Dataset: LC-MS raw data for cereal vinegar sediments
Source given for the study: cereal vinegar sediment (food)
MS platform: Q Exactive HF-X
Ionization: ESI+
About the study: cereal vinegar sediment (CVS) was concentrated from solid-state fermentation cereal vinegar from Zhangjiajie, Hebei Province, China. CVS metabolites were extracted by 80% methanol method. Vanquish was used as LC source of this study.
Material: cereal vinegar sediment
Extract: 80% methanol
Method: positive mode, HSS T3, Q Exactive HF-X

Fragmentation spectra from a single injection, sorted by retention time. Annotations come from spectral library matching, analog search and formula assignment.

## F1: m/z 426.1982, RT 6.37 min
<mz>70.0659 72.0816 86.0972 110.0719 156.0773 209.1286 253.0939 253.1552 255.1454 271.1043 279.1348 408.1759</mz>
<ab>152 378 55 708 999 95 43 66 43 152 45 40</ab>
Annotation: Ion C18H28N5O7+, likely [M+H]+ of C18H27N5O7; structure open. Likely class: Polypeptides. Confidence 0.99.

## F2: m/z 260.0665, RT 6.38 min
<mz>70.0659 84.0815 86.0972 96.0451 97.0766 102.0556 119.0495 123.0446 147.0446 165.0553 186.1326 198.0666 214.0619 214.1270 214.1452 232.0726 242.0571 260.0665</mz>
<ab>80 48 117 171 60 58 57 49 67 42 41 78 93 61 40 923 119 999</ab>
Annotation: Ion C12H10N3O4+, likely [M+H]+ of C12H9N3O4; structure open. Confidence 0.81.

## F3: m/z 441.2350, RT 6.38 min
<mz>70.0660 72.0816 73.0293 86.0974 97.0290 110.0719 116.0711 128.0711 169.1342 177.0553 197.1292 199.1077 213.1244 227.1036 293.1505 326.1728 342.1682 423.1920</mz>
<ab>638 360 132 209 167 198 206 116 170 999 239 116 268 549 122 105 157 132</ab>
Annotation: Ion C20H33N4O7+, likely [M+H]+ of C20H32N4O7; structure open. Confidence 0.99.

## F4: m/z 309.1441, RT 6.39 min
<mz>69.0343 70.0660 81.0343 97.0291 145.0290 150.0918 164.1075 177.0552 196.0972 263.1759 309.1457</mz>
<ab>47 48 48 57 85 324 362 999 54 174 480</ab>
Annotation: The ion is C15H21N2O5+. Confidence 1.00.

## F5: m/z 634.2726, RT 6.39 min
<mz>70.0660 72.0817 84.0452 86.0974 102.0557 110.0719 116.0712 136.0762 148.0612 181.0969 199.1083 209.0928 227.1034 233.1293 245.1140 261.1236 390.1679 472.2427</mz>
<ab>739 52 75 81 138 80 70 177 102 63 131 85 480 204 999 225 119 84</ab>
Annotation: Ion C29H40N5O11+, likely [M+H]+ of C29H39N5O11; structure open. Likely class: Polypeptides. Confidence 0.99.

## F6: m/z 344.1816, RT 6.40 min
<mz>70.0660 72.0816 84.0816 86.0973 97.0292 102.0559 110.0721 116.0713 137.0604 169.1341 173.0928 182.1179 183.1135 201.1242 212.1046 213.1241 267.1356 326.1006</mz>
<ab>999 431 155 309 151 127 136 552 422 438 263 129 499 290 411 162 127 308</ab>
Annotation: Ion C15H26N3O6+, likely [M+H]+ of C15H25N3O6; structure open. Confidence 0.99.

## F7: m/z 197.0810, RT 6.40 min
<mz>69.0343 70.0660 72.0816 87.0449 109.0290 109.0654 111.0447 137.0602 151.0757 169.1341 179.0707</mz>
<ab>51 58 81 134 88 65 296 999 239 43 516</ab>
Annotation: Ion C10H13O4+, likely [M+H]+ of C10H12O4; structure open. Confidence 0.94.

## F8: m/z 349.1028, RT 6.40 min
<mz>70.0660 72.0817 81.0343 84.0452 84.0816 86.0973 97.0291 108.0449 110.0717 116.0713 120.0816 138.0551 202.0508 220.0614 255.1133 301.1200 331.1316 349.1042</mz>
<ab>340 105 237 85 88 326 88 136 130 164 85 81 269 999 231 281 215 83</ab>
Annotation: Best ion formula, uncertain: C16H17N2O7+. Confidence 0.81.

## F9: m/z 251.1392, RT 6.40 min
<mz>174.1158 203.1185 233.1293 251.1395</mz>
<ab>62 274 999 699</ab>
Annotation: The ion is C13H19N2O3+. Confidence 1.00.

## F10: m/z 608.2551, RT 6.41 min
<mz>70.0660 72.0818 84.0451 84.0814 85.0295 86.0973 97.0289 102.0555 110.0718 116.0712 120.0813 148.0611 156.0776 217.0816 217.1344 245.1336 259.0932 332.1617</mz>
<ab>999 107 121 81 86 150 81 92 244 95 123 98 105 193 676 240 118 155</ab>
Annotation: Ion C27H38N5O11+, likely [M+H]+ of C27H37N5O11; structure open. Likely class: Polypeptides. Confidence 0.98.

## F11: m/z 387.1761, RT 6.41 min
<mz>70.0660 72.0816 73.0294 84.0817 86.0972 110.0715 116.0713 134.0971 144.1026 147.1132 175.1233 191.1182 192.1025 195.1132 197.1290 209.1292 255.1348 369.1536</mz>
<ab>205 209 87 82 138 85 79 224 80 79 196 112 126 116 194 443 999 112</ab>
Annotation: Ion C17H27N2O8+, likely [M+H]+ of C17H26N2O8; structure open. Confidence 0.95.

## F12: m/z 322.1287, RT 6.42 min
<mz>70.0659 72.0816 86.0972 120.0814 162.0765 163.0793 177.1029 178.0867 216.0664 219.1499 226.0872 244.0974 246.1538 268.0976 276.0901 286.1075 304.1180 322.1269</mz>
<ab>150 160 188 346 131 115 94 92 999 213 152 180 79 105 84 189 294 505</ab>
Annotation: Unassigned.

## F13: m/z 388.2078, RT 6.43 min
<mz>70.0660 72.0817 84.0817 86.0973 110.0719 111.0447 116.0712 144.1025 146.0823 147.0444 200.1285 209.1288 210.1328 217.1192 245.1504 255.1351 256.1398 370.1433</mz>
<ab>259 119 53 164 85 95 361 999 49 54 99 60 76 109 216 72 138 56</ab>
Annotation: Ion C17H30N3O7+, likely [M+H]+ of C17H29N3O7; structure open. Confidence 0.94.

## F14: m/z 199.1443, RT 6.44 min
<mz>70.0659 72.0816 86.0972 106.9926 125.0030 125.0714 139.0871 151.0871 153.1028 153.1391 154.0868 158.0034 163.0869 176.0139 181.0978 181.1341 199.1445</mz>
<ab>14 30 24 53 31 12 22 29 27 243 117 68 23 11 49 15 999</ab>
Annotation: The ion is C10H19N2O2+. Confidence 0.99.

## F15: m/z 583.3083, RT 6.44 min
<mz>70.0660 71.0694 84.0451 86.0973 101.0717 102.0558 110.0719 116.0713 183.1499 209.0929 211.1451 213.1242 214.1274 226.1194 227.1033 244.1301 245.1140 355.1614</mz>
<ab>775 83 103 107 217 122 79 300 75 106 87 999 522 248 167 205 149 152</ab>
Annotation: Ion C26H43N6O9+, likely [M+H]+ of C26H42N6O9; structure open. Confidence 1.00.

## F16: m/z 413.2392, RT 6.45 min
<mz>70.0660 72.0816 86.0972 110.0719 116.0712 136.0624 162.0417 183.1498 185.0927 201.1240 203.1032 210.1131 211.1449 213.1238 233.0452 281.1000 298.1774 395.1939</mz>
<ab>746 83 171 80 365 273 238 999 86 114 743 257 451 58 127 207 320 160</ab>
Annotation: Ion C19H33N4O6+, likely [M+H]+ of C19H32N4O6; structure open. Likely class: Polypeptides. Confidence 1.00.

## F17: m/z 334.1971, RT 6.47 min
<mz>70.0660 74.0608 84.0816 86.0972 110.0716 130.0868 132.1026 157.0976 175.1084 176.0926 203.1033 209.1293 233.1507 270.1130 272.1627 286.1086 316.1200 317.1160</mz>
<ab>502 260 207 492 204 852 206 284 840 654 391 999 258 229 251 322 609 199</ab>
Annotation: Ion C14H28N3O6+, likely [M+H]+ of C14H27N3O6; structure open. Confidence 0.98.

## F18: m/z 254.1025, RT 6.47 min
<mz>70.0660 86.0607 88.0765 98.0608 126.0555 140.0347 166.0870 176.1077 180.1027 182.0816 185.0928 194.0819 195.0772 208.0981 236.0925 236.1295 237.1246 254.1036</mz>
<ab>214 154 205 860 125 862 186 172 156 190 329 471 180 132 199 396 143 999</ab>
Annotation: Ion C12H16NO5+, likely [M+H]+ of C12H15NO5; structure open. Confidence 0.93.

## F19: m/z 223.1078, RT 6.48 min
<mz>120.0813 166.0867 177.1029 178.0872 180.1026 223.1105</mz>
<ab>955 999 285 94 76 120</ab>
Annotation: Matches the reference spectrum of Glycyl-L-phenylalanine. Formula C11H14N2O3, ion [M+H]+, structure NCC(=O)NC(Cc1ccccc1)C(=O)O. Compound class: Organic acids and derivatives > Carboxylic acids and derivatives.

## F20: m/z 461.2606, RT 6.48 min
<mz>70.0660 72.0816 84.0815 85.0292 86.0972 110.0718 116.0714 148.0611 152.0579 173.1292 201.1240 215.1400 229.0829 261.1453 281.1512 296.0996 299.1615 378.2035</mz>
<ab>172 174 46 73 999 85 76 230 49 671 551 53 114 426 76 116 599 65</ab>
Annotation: Ion C20H37N4O8+, likely [M+H]+ of C20H36N4O8; structure open. Confidence 0.99.

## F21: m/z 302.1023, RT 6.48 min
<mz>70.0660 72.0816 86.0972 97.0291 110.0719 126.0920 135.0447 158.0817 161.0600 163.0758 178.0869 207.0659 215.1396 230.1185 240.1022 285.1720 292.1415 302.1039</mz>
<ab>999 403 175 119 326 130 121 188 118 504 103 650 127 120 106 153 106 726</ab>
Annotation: Best ion formula, uncertain: C16H16NO5+. Confidence 0.72.

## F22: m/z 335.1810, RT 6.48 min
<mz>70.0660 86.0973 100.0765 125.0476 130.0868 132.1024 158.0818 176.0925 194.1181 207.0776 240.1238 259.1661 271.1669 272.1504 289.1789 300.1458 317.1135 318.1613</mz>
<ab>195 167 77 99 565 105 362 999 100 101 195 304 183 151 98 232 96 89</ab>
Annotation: Ion C14H27N2O7+, likely [M+H]+ of C14H26N2O7; structure open. Likely class: Carboxylic acids and derivatives. Confidence 0.90.

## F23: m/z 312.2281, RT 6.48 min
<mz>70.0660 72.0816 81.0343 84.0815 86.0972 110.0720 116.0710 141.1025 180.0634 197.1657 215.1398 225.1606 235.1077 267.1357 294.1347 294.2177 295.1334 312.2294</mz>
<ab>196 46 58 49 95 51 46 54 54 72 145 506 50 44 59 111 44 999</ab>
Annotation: Best ion formula, uncertain: C16H30N3O3+. Confidence 0.82.

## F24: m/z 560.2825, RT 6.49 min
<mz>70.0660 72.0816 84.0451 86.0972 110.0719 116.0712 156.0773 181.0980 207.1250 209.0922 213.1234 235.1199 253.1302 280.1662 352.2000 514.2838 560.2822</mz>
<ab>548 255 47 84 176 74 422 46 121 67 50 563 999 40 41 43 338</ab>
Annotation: Ion C26H38N7O7+, likely [M+H]+ of C26H37N7O7; structure open. Likely class: Polypeptides. Confidence 0.91.

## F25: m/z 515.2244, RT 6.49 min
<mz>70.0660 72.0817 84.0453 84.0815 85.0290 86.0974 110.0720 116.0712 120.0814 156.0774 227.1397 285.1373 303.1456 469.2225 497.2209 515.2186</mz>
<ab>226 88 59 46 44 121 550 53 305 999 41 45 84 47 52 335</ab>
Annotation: Ion C24H31N6O7+, likely [M+H]+ of C24H30N6O7; structure open. Likely class: Polypeptides. Confidence 0.99.

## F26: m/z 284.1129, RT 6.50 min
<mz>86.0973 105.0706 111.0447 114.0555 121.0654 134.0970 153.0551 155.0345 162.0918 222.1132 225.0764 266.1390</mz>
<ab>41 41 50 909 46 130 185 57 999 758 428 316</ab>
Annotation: Ion C13H18NO6+, likely [M+H]+ of C13H17NO6; structure open. Confidence 0.91.

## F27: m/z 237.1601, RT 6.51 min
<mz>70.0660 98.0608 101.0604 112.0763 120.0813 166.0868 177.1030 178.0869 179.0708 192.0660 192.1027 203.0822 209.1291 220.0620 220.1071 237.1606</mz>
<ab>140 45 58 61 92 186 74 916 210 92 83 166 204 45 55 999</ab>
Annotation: The ion is C13H21N2O2+. Confidence 0.98.

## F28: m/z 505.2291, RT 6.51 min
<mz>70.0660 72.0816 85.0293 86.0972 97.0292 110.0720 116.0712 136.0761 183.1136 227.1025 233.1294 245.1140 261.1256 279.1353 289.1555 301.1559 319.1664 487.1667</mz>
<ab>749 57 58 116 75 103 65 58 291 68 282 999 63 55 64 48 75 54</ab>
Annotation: Ion C24H33N4O8+, likely [M+H]+ of C24H32N4O8; structure open. Likely class: Polypeptides. Confidence 0.99.
Possible structures for C24H32N4O8 [M+H]+ (probability): O=C(O)CCC(NC(=O)C1CCCN1C(=O)C(Cc1ccc(O)cc1)NC(=O)C1CCCN1)C(=O)O (in silico) 16% | other 84%

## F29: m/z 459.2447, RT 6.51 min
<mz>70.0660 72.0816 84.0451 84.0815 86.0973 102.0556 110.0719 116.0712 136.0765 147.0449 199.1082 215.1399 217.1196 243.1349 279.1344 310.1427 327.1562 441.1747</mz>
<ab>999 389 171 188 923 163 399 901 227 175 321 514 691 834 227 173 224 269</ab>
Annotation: Ion C20H35N4O8+, likely [M+H]+ of C20H34N4O8; structure open. Confidence 1.00.
